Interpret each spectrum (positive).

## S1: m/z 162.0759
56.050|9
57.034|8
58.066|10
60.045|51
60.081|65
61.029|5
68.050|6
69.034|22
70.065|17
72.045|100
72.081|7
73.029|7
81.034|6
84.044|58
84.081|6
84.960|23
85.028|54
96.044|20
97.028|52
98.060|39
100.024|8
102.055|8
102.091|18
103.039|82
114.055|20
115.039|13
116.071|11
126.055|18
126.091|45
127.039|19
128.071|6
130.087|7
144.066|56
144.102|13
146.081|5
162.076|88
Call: Ion formula C6H12NO4+; adduct and structure open. Estimated probability 1.00. It comes off at 13 s.
Peaks: 56.050: C3H6N+ (C3H6O4 lost) | 57.034: C3H5O+ (C3H7NO3 lost) | 58.066: C3H8N+ (C3H4O4 lost) | 60.045: C2H6NO+ (C4H6O3 lost) | 60.081: C3H10N+ (C3H2O4 lost) | 61.029: C2H5O2+ (C4H7NO2 lost) | 68.050: C4H6N+ (C2H6O4 lost) | 69.034: C4H5O+ (C2H7NO3 lost) | 70.065: C4H8N+ (C2H4O4 lost) | 72.045: C3H6NO+ (C3H6O3 lost) | 72.081: C4H10N+ (C2H2O4 lost) | 73.029: C3H5O2+ (C3H7NO2 lost) | 81.034: C5H5O+ (CH7NO3 lost) | 84.044: C4H6NO+ (C2H6O3 lost) | 84.081: C5H10N+ (CH2O4 lost) | 85.028: C4H5O2+ (C2H7NO2 lost) | 96.044: C5H6NO+ (CH6O3 lost) | 97.028: C5H5O2+ (CH7NO2 lost) | 98.060: C5H8NO+ (CH2O2 + H2O lost) | 102.055: C4H8NO2+ (C2H4O2 lost) | 103.039: C4H7O3+ (C2H5NO lost) | 114.055: C5H8NO2+ (CH4O2 lost) | 115.039: C5H7O3+ (CH5NO lost) | 116.071: C5H10NO2+ (CH2O2 lost) | 126.055: C6H8NO2+ (2 H2O lost) | 127.039: C6H7O3+ (H2O + NH3 lost) | 144.066: C6H10NO3+ (H2O lost) | 162.076: C6H12NO4+ (precursor)

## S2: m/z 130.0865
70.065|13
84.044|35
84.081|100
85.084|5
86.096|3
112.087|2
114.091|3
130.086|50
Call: Ion C6H12NO2+, likely [M+H]+ of C6H11NO2; structure open. Estimated probability 0.98. It comes off at 17 s.
Peaks: 70.065: C4H8N+ (C2H4O2 lost) | 84.044: C4H6NO+ (C2H6O lost) | 84.081: C5H10N+ (CH2O2 lost) | 130.086: C6H12NO2+ (precursor)
Chance of each structure for C6H11NO2 [M+H]+: Pipecolic acid, O=C(O)C1CCCCN1 (35%) | none of these (65%)

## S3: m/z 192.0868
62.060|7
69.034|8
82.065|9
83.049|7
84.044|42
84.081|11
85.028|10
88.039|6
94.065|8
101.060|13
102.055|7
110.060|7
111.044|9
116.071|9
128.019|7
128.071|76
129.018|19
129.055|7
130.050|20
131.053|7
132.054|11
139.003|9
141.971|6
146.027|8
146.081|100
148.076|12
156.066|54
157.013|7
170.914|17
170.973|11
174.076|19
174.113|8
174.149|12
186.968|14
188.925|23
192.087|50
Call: Ion formula C7H14NO5+; adduct and structure open. Estimated probability 0.99. It comes off at 18 s.
Peaks: 62.060: C2H8NO+ (C5H6O4 lost) | 69.034: C4H5O+ (C3H9NO4 lost) | 82.065: C5H8N+ (C2H6O5 lost) | 83.049: C5H7O+ (C2H7NO4 lost) | 84.044: C4H6NO+ (C3H8O4 lost) | 84.081: C5H10N+ (C2H4O5 lost) | 85.028: C4H5O2+ (C3H9NO3 lost) | 88.039: C3H6NO2+ (C4H8O3 lost) | 94.065: C6H8N+ (CH6O5 lost) | 101.060: C5H9O2+ (C2H5NO3 lost) | 102.055: C4H8NO2+ (C3H6O3 lost) | 110.060: C6H8NO+ (CH6O4 lost) | 111.044: C6H7O2+ (CH7NO3 lost) | 116.071: C5H10NO2+ (C2H4O3 lost) | 128.071: C6H10NO2+ (CH2O2 + H2O lost) | 129.018: C5H5O4+ (C2H9NO lost) | 129.055: C6H9O3+ (CH5NO2 lost) | 130.050: C5H8NO3+ (C2H6O2 lost) | 146.081: C6H12NO3+ (CH2O2 lost) | 156.066: C7H10NO3+ (2 H2O lost) | 174.076: C7H12NO4+ (H2O lost) | 192.087: C7H14NO5+ (precursor)

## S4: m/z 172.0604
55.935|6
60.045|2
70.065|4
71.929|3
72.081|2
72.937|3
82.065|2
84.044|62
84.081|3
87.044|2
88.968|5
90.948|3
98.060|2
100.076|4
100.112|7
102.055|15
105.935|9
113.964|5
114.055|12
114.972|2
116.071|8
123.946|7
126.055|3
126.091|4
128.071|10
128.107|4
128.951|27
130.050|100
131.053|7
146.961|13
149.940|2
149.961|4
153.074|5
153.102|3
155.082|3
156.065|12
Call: Ion formula C7H10NO4+; adduct and structure open. Another ion of the same compound would help confirm this. Estimated probability 0.98. It comes off at 18 s.
Peaks: 70.065: C4H8N+ (C3H2O4 lost) | 84.044: C4H6NO+ (C3H4O3 lost) | 102.055: C4H8NO2+ (C3H2O2 lost) | 114.055: C5H8NO2+ (C2H2O2 lost) | 116.071: C5H10NO2+ (C2O2 lost) | 128.071: C6H10NO2+ (CO2 lost) | 130.050: C5H8NO3+ (C2H2O lost)

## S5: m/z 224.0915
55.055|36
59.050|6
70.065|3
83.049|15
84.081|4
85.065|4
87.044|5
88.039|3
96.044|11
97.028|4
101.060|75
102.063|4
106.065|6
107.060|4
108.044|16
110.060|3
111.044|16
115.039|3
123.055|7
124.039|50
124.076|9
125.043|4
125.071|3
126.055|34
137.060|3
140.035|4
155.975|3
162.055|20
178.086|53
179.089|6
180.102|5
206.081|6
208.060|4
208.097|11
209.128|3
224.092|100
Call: Ion C11H14NO4+, likely [M]+ of C11H14NO4; structure open. Estimated probability 0.77. It comes off at 20 s.
Peaks: 55.055: C4H7+ (C7H7NO4 lost) | 59.050: C3H7O+ (C8H7NO3 lost) | 70.065: C4H8N+ (C7H6O4 lost) | 83.049: C5H7O+ (C6H7NO3 lost) | 84.081: C5H10N+ (C6H4O4 lost) | 85.065: C5H9O+ (C6H5NO3 lost) | 87.044: C4H7O2+ (C7H7NO2 lost) | 88.039: C3H6NO2+ (C8H8O2 lost) | 96.044: C5H6NO+ (C6H8O3 lost) | 97.028: C5H5O2+ (C6H9NO2 lost) | 101.060: C5H9O2+ (C6H5NO2 lost) | 106.065: C7H8N+ (C4H6O4 lost) | 108.044: C6H6NO+ (C5H8O3 lost) | 111.044: C6H7O2+ (C5H7NO2 lost) | 115.039: C5H7O3+ (C6H7NO lost) | 124.039: C6H6NO2+ (C5H8O2 lost) | 124.076: C7H10NO+ (C4H4O3 lost) | 126.055: C6H8NO2+ (C5H6O2 lost) | 137.060: C8H9O2+ (C3H5NO2 lost) | 140.035: C6H6NO3+ (C5H8O lost) | 162.055: C9H8NO2+ (C2H6O2 lost) | 178.086: C10H12NO2+ (CH2O2 lost) | 180.102: C10H14NO2+ (CO2 lost) | 206.081: C11H12NO3+ (H2O lost) | 208.060: C10H10NO4+ (CH4 lost) | 224.092: C11H14NO4+ (precursor)
Chance of each structure for C11H14NO4 [M]+: O=C(O)CCCC[n+]1cccc(C(=O)O)c1 (in silico) (16%) | none of these (84%)

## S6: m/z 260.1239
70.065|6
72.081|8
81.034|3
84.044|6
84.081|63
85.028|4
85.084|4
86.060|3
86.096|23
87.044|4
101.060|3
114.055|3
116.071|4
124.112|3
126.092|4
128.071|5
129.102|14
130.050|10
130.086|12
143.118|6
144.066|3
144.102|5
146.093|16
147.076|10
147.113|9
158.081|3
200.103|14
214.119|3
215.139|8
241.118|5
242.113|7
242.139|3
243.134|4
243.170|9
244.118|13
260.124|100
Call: Ion C10H18N3O5+, likely [M+H]+ of C10H17N3O5; structure open. Estimated probability 0.96. It comes off at 20 s.
Peaks: 70.065: C4H8N+ (C6H10N2O5 lost) | 72.081: C4H10N+ (C6H8N2O5 lost) | 81.034: C5H5O+ (C5H13N3O4 lost) | 84.044: C4H6NO+ (C6H12N2O4 lost) | 84.081: C5H10N+ (C5H8N2O5 lost) | 85.028: C4H5O2+ (C6H13N3O3 lost) | 86.060: C4H8NO+ (C6H10N2O4 lost) | 86.096: C5H12N+ (C5H6N2O5 lost) | 87.044: C4H7O2+ (C6H11N3O3 lost) | 101.060: C5H9O2+ (C5H9N3O3 lost) | 114.055: C5H8NO2+ (C5H10N2O3 lost) | 116.071: C5H10NO2+ (C5H8N2O3 lost) | 124.112: C8H14N+ (C2H4N2O5 lost) | 126.092: C7H12NO+ (C3H6N2O4 lost) | 128.071: C6H10NO2+ (C4H8N2O3 lost) | 129.102: C6H13N2O+ (C4H5NO4 lost) | 130.050: C5H8NO3+ (C5H10N2O2 lost) | 130.086: C6H12NO2+ (C4H6N2O3 lost) | 143.118: C7H15N2O+ (C3H3NO4 lost) | 144.066: C6H10NO3+ (C4H8N2O2 lost) | 144.102: C7H14NO2+ (C3H4N2O3 lost) | 146.093: C5H12N3O2+ (C5H6O3 lost) | 147.076: C5H11N2O3+ (C5H7NO2 lost) | 147.113: C6H15N2O2+ (C4H3NO3 lost) | 158.081: C7H12NO3+ (C3H6N2O2 lost) | 200.103: C8H14N3O3+ (C2H4O2 lost) | 214.119: C9H16N3O3+ (CH2O2 lost) | 242.113: C10H16N3O4+ (H2O lost) | 260.124: C10H18N3O5+ (precursor)

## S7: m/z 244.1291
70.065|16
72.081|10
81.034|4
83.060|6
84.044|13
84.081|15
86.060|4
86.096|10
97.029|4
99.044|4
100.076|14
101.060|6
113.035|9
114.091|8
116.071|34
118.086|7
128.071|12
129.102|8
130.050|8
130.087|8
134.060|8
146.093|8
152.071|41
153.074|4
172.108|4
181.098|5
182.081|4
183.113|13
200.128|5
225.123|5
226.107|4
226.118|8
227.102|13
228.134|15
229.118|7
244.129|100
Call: Ion C10H18N3O4+, likely [M+H]+ of C10H17N3O4; structure open. Estimated probability 0.95. It comes off at 21 s.
Peaks: 70.065: C4H8N+ (C6H10N2O4 lost) | 72.081: C4H10N+ (C6H8N2O4 lost) | 81.034: C5H5O+ (C5H13N3O3 lost) | 83.060: C4H7N2+ (C6H11NO4 lost) | 84.044: C4H6NO+ (C6H12N2O3 lost) | 84.081: C5H10N+ (C5H8N2O4 lost) | 86.060: C4H8NO+ (C6H10N2O3 lost) | 86.096: C5H12N+ (C5H6N2O4 lost) | 97.029: C5H5O2+ (C5H13N3O2 lost) | 99.044: C5H7O2+ (C5H11N3O2 lost) | 100.076: C5H10NO+ (C5H8N2O3 lost) | 101.060: C5H9O2+ (C5H9N3O2 lost) | 113.035: C4H5N2O2+ (C6H13NO2 lost) | 114.091: C6H12NO+ (C4H6N2O3 lost) | 116.071: C5H10NO2+ (C5H8N2O2 lost) | 118.086: C5H12NO2+ (C5H6N2O2 lost) | 128.071: C6H10NO2+ (C4H8N2O2 lost) | 129.102: C6H13N2O+ (C4H5NO3 lost) | 130.050: C5H8NO3+ (C5H10N2O lost) | 130.087: C6H12NO2+ (C4H6N2O2 lost) | 134.060: C8H8NO+ (C2H10N2O3 lost) | 146.093: C5H12N3O2+ (C5H6O2 lost) | 152.071: C8H10NO2+ (C2H8N2O2 lost) | 172.108: C7H14N3O2+ (C3H4O2 lost) | 181.098: C9H13N2O2+ (CH5NO2 lost) | 182.081: C9H12NO3+ (CH6N2O lost) | 183.113: C9H15N2O2+ (CH3NO2 lost) | 226.118: C10H16N3O3+ (H2O lost) | 227.102: C10H15N2O4+ (NH3 lost) | 244.129: C10H18N3O4+ (precursor)

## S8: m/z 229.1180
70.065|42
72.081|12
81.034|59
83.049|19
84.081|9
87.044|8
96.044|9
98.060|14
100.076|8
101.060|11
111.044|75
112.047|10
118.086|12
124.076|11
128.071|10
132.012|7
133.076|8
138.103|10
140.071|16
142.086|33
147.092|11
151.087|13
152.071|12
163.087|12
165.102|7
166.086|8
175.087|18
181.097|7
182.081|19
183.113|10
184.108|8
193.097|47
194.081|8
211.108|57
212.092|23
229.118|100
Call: Ion formula C10H17N2O4+; adduct and structure open. Likely class: Carboxylic acids and derivatives. Estimated probability 0.99. It comes off at 23 s.
Peaks: 70.065: C4H8N+ (C6H9NO4 lost) | 72.081: C4H10N+ (C6H7NO4 lost) | 81.034: C5H5O+ (C5H12N2O3 lost) | 83.049: C5H7O+ (C5H10N2O3 lost) | 84.081: C5H10N+ (C5H7NO4 lost) | 87.044: C4H7O2+ (C6H10N2O2 lost) | 96.044: C5H6NO+ (C5H11NO3 lost) | 98.060: C5H8NO+ (C5H9NO3 lost) | 100.076: C5H10NO+ (C5H7NO3 lost) | 101.060: C5H9O2+ (C5H8N2O2 lost) | 111.044: C6H7O2+ (C4H10N2O2 lost) | 118.086: C5H12NO2+ (C5H5NO2 lost) | 124.076: C7H10NO+ (C3H7NO3 lost) | 128.071: C6H10NO2+ (C4H7NO2 lost) | 133.076: C8H9N2+ (C2H8O4 lost) | 140.071: C7H10NO2+ (C3H7NO2 lost) | 142.086: C7H12NO2+ (C3H5NO2 lost) | 147.092: C9H11N2+ (CH6O4 lost) | 151.087: C8H11N2O+ (C2H6O3 lost) | 152.071: C8H10NO2+ (C2H7NO2 lost) | 163.087: C9H11N2O+ (CH6O3 lost) | 165.102: C9H13N2O+ (CH2O2 + H2O lost) | 166.086: C9H12NO2+ (CH5NO2 lost) | 175.087: C10H11N2O+ (3 H2O lost) | 181.097: C9H13N2O2+ (CH4O2 lost) | 182.081: C9H12NO3+ (CH5NO lost) | 183.113: C9H15N2O2+ (CH2O2 lost) | 193.097: C10H13N2O2+ (2 H2O lost) | 194.081: C10H12NO3+ (H2O + NH3 lost) | 211.108: C10H15N2O3+ (H2O lost) | 212.092: C10H14NO4+ (NH3 lost) | 229.118: C10H17N2O4+ (precursor)

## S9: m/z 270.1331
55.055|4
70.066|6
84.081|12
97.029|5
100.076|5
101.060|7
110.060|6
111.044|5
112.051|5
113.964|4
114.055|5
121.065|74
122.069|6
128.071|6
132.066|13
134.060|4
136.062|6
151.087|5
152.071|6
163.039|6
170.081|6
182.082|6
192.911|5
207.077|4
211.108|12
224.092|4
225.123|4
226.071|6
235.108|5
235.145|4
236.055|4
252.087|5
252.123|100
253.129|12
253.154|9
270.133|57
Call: Ion C13H20NO5+, likely [M+H]+ of C13H19NO5; structure open. Estimated probability 0.89. It comes off at 25 s.
Peaks: 55.055: C4H7+ | 70.066: C4H8N+ | 84.081: C5H10N+ (C8H10O5 lost) | 97.029: C5H5O2+ (C8H15NO3 lost) | 100.076: C5H10NO+ (C8H10O4 lost) | 101.060: C5H9O2+ (C8H11NO3 lost) | 110.060: C6H8NO+ (C7H12O4 lost) | 111.044: C6H7O2+ (C7H13NO3 lost) | 114.055: C5H8NO2+ (C8H12O3 lost) | 121.065: C8H9O+ (C5H11NO4 lost) | 128.071: C6H10NO2+ (C7H10O3 lost) | 132.066: C5H10NO3+ (C8H10O2 lost) | 134.060: C8H8NO+ (C5H12O4 lost) | 152.071: C8H10NO2+ (C5H10O3 lost) | 170.081: C8H12NO3+ (C5H8O2 lost) | 182.082: C9H12NO3+ (C4H8O2 lost) | 226.071: C10H12NO5+ (C3H8 lost) | 252.123: C13H18NO4+ (H2O lost) | 270.133: C13H20NO5+ (precursor)

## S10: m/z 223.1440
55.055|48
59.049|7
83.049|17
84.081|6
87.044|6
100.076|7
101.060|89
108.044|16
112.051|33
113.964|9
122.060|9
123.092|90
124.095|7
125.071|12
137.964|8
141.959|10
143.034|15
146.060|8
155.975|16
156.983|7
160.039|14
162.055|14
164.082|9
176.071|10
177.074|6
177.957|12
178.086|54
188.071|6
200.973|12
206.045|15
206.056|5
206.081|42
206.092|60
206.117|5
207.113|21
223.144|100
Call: Ion formula C12H19N2O2+; adduct and structure open. Estimated probability 0.96. It comes off at 26 s.
Peaks: 55.055: C4H7+ (C8H12N2O2 lost) | 59.049: C3H7O+ (C9H12N2O lost) | 83.049: C5H7O+ (C7H12N2O lost) | 84.081: C5H10N+ (C7H9NO2 lost) | 87.044: C4H7O2+ (C8H12N2 lost) | 100.076: C5H10NO+ (C7H9NO lost) | 101.060: C5H9O2+ (C7H10N2 lost) | 108.044: C6H6NO+ (C6H13NO lost) | 122.060: C7H8NO+ (C5H11NO lost) | 123.092: C7H11N2+ (C5H8O2 lost) | 125.071: C6H9N2O+ (C6H10O lost) | 146.060: C9H8NO+ (C3H11NO lost) | 178.086: C10H12NO2+ (C2H7N lost) | 206.117: C12H16NO2+ (NH3 lost) | 207.113: C11H15N2O2+ (CH4 lost) | 223.144: C12H19N2O2+ (precursor)

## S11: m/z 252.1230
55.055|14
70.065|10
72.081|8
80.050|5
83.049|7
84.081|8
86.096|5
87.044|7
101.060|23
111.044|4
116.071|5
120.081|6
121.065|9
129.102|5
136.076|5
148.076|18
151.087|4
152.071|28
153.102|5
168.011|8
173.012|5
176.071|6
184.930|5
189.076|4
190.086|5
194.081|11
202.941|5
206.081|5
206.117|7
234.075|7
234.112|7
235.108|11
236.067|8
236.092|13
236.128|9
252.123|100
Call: Ion formula C13H18NO4+; adduct and structure open. Estimated probability 0.99. It comes off at 28 s.
Peaks: 55.055: C4H7+ (C9H11NO4 lost) | 70.065: C4H8N+ (C9H10O4 lost) | 72.081: C4H10N+ (C9H8O4 lost) | 80.050: C5H6N+ (C8H12O4 lost) | 83.049: C5H7O+ (C8H11NO3 lost) | 84.081: C5H10N+ (C8H8O4 lost) | 86.096: C5H12N+ (C8H6O4 lost) | 87.044: C4H7O2+ (C9H11NO2 lost) | 101.060: C5H9O2+ (C8H9NO2 lost) | 111.044: C6H7O2+ (C7H11NO2 lost) | 116.071: C5H10NO2+ (C8H8O2 lost) | 120.081: C8H10N+ (C5H8O4 lost) | 121.065: C8H9O+ (C5H9NO3 lost) | 136.076: C8H10NO+ (C5H8O3 lost) | 148.076: C9H10NO+ (C4H8O3 lost) | 152.071: C8H10NO2+ (C5H8O2 lost) | 176.071: C10H10NO2+ (C3H8O2 lost) | 190.086: C11H12NO2+ (C2H6O2 lost) | 194.081: C10H12NO3+ (C3H6O lost) | 206.081: C11H12NO3+ (C2H6O lost) | 206.117: C12H16NO2+ (CH2O2 lost) | 234.112: C13H16NO3+ (H2O lost) | 236.092: C12H14NO4+ (CH4 lost) | 252.123: C13H18NO4+ (precursor)

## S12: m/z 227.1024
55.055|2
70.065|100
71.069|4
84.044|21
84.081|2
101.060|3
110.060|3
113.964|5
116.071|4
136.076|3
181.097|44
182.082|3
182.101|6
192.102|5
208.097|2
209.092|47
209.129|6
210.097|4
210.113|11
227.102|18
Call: Ion formula C10H15N2O4+; adduct and structure open. Likely class: Carboxylic acids and derivatives. Estimated probability 1.00. It comes off at 30 s.
Peaks: 70.065: C4H8N+ (C6H7NO4 lost) | 84.044: C4H6NO+ (C6H9NO3 lost) | 116.071: C5H10NO2+ (C5H5NO2 lost) | 181.097: C9H13N2O2+ (CH2O2 lost) | 209.092: C10H13N2O3+ (H2O lost) | 227.102: C10H15N2O4+ (precursor)

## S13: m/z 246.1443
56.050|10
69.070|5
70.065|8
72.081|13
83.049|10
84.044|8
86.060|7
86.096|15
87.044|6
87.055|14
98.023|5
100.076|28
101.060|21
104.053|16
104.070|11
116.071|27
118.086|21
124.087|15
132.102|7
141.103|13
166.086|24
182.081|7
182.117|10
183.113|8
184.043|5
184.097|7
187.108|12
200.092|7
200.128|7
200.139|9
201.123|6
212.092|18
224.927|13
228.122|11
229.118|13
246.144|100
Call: Ion C10H20N3O4+, likely [M+H]+ of C10H19N3O4; structure open. Likely class: Carboxylic acids and derivatives. Estimated probability 0.95. It comes off at 33 s.
Peaks: 56.050: C3H6N+ (C7H14N2O4 lost) | 69.070: C5H9+ (C5H11N3O4 lost) | 70.065: C4H8N+ (C6H12N2O4 lost) | 72.081: C4H10N+ (C6H10N2O4 lost) | 83.049: C5H7O+ (C5H13N3O3 lost) | 84.044: C4H6NO+ (C6H14N2O3 lost) | 86.060: C4H8NO+ (C6H12N2O3 lost) | 86.096: C5H12N+ (C5H8N2O4 lost) | 87.044: C4H7O2+ (C6H13N3O2 lost) | 87.055: C3H7N2O+ (C7H13NO3 lost) | 98.023: C4H4NO2+ (C6H16N2O2 lost) | 100.076: C5H10NO+ (C5H10N2O3 lost) | 101.060: C5H9O2+ (C5H11N3O2 lost) | 104.070: C4H10NO2+ (C6H10N2O2 lost) | 116.071: C5H10NO2+ (C5H10N2O2 lost) | 118.086: C5H12NO2+ (C5H8N2O2 lost) | 124.087: C6H10N3+ (C4H10O4 lost) | 132.102: C6H14NO2+ (C4H6N2O2 lost) | 141.103: C7H13N2O+ (C3H7NO3 lost) | 166.086: C9H12NO2+ (CH8N2O2 lost) | 182.081: C9H12NO3+ (CH8N2O lost) | 183.113: C9H15N2O2+ (CH5NO2 lost) | 184.097: C9H14NO3+ (CH6N2O lost) | 187.108: C8H15N2O3+ (C2H5NO lost) | 200.092: C9H14NO4+ (CH6N2 lost) | 200.139: C9H18N3O2+ (CH2O2 lost) | 201.123: C9H17N2O3+ (CH3NO lost) | 229.118: C10H17N2O4+ (NH3 lost) | 246.144: C10H20N3O4+ (precursor)
Chance of each structure for C10H19N3O4 [M+H]+: Asparaginyl-Isoleucine, CCC(C)C(NC(=O)C(N)CC(N)=O)C(=O)O (6%) | Asn-Leu, CC(C)CC(NC(=O)C(N)CC(N)=O)C(=O)O (5%) | none of these (89%)

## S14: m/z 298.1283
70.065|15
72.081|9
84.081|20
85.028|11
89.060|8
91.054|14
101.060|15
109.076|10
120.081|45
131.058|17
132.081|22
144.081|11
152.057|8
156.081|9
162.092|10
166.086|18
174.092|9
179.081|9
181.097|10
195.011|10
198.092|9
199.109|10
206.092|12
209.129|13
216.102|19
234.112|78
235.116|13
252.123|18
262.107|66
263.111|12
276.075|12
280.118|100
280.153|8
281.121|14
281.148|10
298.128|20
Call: Ion C14H20NO6+, likely [M+H]+ of C14H19NO6; structure open. Likely class: Carboxylic acids and derivatives. Estimated probability 0.92. It comes off at 34 s.
Peaks: 70.065: C4H8N+ | 72.081: C4H10N+ | 84.081: C5H10N+ | 85.028: C4H5O2+ | 89.060: C4H9O2+ | 91.054: C7H7+ | 101.060: C5H9O2+ (C9H11NO4 lost) | 120.081: C8H10N+ (C6H10O6 lost) | 132.081: C9H10N+ (C5H10O6 lost) | 144.081: C10H10N+ (C4H10O6 lost) | 156.081: C11H10N+ (C3H10O6 lost) | 162.092: C10H12NO+ (C4H8O5 lost) | 166.086: C9H12NO2+ (C5H8O4 lost) | 174.092: C11H12NO+ (C3H8O5 lost) | 198.092: C13H12NO+ (CH8O5 lost) | 216.102: C13H14NO2+ (CH6O4 lost) | 234.112: C13H16NO3+ (CH2O2 + H2O lost) | 252.123: C13H18NO4+ (CH2O2 lost) | 262.107: C14H16NO4+ (2 H2O lost) | 280.118: C14H18NO5+ (H2O lost) | 298.128: C14H20NO6+ (precursor)
Chance of each structure for C14H19NO6 [M+H]+: O=C(O)C(Cc1ccccc1)NCC1(O)OCC(O)C1O (24%) | O=C(O)C(Cc1ccccc1)NCC(=O)C(O)C(O)CO (19%) | none of these (57%)

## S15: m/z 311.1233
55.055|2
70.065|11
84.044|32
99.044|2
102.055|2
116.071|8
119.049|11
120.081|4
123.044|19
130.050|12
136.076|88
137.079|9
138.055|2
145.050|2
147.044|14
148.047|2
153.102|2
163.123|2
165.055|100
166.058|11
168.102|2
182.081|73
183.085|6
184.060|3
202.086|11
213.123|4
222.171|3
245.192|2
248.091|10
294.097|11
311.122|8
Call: C14H18N2O6, seen as [M+H]+. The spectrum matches Glutamyltyrosine, C(Cc1ccc(O)cc1)(N=C(O)CCC(N)C(=O)O)C(=O)O (MSI level 2). Class: Organic acids and derivatives / Carboxylic acids and derivatives. It comes off at 35 s.
Peaks: 84.044: C4H6NO+ | 102.055: C4H8NO2+ | 119.049: C8H7O+ (C6H12N2O5 lost) | 123.044: C7H7O2+ (C7H12N2O4 lost) | 130.050: C5H8NO3+ (C9H11NO3 lost) | 136.076: C8H10NO+ tyrosine immonium | 147.044: C9H7O2+ (C5H12N2O4 lost) | 165.055: C9H9O3+ (C5H10N2O3 lost) | 182.081: C9H12NO3+ (C5H7NO3 lost) | 202.086: C12H12NO2+ (C2H7NO4 lost) | 248.091: C13H14NO4+ (CH5NO2 lost) | 294.097: C14H16NO6+ (NH3 lost) | 311.122: C14H19N2O6+ (precursor)

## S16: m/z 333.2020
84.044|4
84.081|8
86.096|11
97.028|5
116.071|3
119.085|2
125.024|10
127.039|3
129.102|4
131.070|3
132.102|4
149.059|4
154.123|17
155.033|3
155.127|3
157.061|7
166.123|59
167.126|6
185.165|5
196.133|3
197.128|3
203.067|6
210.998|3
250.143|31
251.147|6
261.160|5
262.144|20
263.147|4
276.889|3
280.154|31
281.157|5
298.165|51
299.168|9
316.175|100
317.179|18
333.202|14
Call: Ion formula C15H29N2O6+; adduct and structure open. Estimated probability 0.93. It comes off at 38 s.
Peaks: 84.081: C5H10N+ | 86.096: C5H12N+ | 97.028: C5H5O2+ | 125.024: C6H5O3+ | 129.102: C6H13N2O+ | 154.123: C9H16NO+ (C6H13NO5 lost) | 157.061: C6H9N2O3+ (C9H20O3 lost) | 166.123: C10H16NO+ (C5H13NO5 lost) | 185.165: C10H21N2O+ (C5H8O5 lost) | 203.067: C7H11N2O5+ (C8H18O lost) | 250.143: C14H20NO3+ (CH9NO3 lost) | 261.160: C15H21N2O2+ (H8O4 lost) | 262.144: C15H20NO3+ (H9NO3 lost) | 280.154: C15H22NO4+ (2 H2O + NH3 lost) | 298.165: C15H24NO5+ (H2O + NH3 lost) | 316.175: C15H26NO6+ (NH3 lost) | 333.202: C15H29N2O6+ (precursor)

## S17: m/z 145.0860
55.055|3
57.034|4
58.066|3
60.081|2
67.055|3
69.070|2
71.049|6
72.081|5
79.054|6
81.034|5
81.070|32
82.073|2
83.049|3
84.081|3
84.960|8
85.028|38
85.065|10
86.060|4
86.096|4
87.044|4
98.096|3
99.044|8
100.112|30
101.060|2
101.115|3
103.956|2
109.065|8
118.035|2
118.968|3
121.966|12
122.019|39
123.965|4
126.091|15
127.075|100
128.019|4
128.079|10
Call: Ion C7H13O3+, likely [M+H]+ of C7H12O3; structure open. Estimated probability 0.95. It comes off at 38 s.
Peaks: 71.049: C4H7O+ (C3H6O2 lost) | 79.054: C6H7+ (CH6O3 lost) | 81.034: C5H5O+ (C2H8O2 lost) | 81.070: C6H9+ (CH2O2 + H2O lost) | 85.028: C4H5O2+ (C3H8O lost) | 85.065: C5H9O+ (C2H4O2 lost) | 99.044: C5H7O2+ (C2H6O lost) | 109.065: C7H9O+ (2 H2O lost) | 127.075: C7H11O2+ (H2O lost)
Chance of each structure for C7H12O3 [M+H]+: 3-(oxolan-2-yl)propanoic acid, O=C(O)CCC1CCCO1 (6%) | 5-(2-hydroxypropyl)oxolan-2-one, CC(O)CC1CCC(=O)O1 (4%) | none of these (90%)

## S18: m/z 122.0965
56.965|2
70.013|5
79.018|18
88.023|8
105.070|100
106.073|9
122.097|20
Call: Ion formula C8H12N+; adduct and structure open. Likely class: Benzene and substituted derivatives. Estimated probability 1.00. It comes off at 40 s.
Peaks: 105.070: C8H9+ (NH3 lost) | 122.097: C8H12N+ (precursor)

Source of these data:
Organism or sample type: Homo sapiens
Mass spectrometer: Q Exactive
Study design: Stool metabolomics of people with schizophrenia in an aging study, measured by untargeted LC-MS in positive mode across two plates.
Clinical group: schizophrenia
Material: stool
Method: positive mode, Q Exactive
Dataset: Schizophrenia and aging study
Repository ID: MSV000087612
